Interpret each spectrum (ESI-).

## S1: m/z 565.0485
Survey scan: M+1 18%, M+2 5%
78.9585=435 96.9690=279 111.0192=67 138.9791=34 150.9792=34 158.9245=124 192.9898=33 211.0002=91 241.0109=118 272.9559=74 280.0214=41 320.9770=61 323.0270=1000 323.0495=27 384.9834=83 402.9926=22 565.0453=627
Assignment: Neutral formula C15H24N2O17P2 ([M-H]-); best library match Uridine diphosphate glucose, SMILES O=c1nc(O)ccn1C1OC(COP(=O)(O)OP(=O)(O)OC2OC(CO)C(O)C(O)C2O)C(O)C1O. A positional isomer or stereoisomer could give the same spectrum. Compound class: Pyrimidine nucleotides. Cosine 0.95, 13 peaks. It comes off at 441 s. Collision energy 35.
Assigned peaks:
  565.0453 precursor
  384.9834 C9H11N2O11P2-
  323.0270 C9H12N2O9P-
  320.9770 C6H11O11P2-
  280.0214 C8H11NO8P-
  241.0109 C6H10O8P-
  211.0002 C5H8O7P-
  150.9792 C3H4O5P-
  138.9791 C2H4O5P-
  111.0192 C4H3N2O2-
  96.9690 H2O4P-
  78.9585 O3P-

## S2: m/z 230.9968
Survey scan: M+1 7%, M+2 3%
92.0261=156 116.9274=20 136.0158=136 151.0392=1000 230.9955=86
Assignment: C8H7O6S-; most likely C8H8O6S as [M-H]-. No structure assigned. Confidence 1.00. It comes off at 442 s. Collision energy 35.
Structure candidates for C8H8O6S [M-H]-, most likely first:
  methyl-4-hydroxybenzoate O-sulfate, COC(=O)c1ccc(OS(=O)(=O)O)cc1 0.49
  Vanillin-4-sulfate, COc1cc(C=O)ccc1OS(=O)(=O)O 0.04
  COC(=O)c1cccc(OS(=O)(=O)O)c1 (in silico) 0.03
  something else 0.44
Assigned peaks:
  230.9955 precursor
  151.0392 C8H7O3- (loss of SO3)
  136.0158 C7H4O3-•
  92.0261 C6H4O-•

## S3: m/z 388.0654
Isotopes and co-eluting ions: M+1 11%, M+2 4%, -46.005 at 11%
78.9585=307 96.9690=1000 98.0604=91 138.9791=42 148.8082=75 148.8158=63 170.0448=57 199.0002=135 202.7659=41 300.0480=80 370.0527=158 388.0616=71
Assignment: Composition C11H19NO12P-; not identified further. Class: Organooxygen compounds. Confidence 1.00. It comes off at 442 s. Collision energy 35.
Assigned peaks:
  388.0616 precursor
  370.0527 C11H17NO11P- (loss of H2O)
  300.0480 C8H15NO9P- (loss of C3H4O3)
  199.0002 C4H8O7P-
  170.0448 C7H8NO4-
  138.9791 C2H4O5P-
  98.0604 C5H8NO-
  96.9690 H2O4P-
  78.9585 O3P-

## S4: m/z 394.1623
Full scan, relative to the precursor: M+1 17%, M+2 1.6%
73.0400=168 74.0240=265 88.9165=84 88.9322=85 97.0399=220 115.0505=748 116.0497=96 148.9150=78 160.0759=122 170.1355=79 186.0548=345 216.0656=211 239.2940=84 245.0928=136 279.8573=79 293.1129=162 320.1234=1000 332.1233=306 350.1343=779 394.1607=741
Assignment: Composition C18H24N3O7-; not identified further. Class: Polypeptides. Confidence 1.00. It comes off at 443 s. Collision energy 35.
Assigned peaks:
  394.1607 precursor
  350.1343 C16H20N3O6- (loss of C2H4O)
  332.1233 C16H18N3O5- (loss of C2H6O2)
  320.1234 C15H18N3O5- (loss of C3H6O2)
  293.1129 C14H17N2O5-
  245.0928 C13H13N2O3-
  216.0656 C12H10NO3-
  186.0548 C11H8NO2-
  160.0759 C10H10NO-
  116.0497 C8H6N-
  115.0505 C4H7N2O2-
  97.0399 C4H5N2O-
  74.0240 C2H4NO2-
  73.0400 C2H5N2O-

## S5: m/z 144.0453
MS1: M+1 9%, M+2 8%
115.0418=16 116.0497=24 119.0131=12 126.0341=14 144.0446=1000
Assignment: C9H6NO-; most likely C9H7NO as [M-H]-. No structure assigned. Confidence 0.98. It comes off at 443 s. Collision energy 35.
Structure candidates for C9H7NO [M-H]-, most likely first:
  Indole-3-carboxaldehyde, O=Cc1c[nH]c2ccccc12 0.48
  Indole-4-carboxaldehyde, O=Cc1cccc2[nH]ccc12 0.06
  1H-indole-2-carbaldehyde, O=Cc1cc2ccccc2[nH]1 0.03
  something else 0.43
Assigned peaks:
  144.0446 precursor
  116.0497 C8H6N- (loss of CO)
  115.0418 C8H5N-•

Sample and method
Sample origin: Homo sapiens
Instrument: Thermo Fusion Tribrid Orbitrap
Study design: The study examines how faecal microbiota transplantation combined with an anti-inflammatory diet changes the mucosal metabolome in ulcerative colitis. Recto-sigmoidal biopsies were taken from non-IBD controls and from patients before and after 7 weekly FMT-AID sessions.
Material: colon biopsy
Treatment: none (non-IBD control)
Clinical group: non-IBD control
Sample metadata: factor: Control; chromatography: Reversed phase; ACQUITY UPLC CSH C18 (100 x 1 mm, 1.7 um)
Study: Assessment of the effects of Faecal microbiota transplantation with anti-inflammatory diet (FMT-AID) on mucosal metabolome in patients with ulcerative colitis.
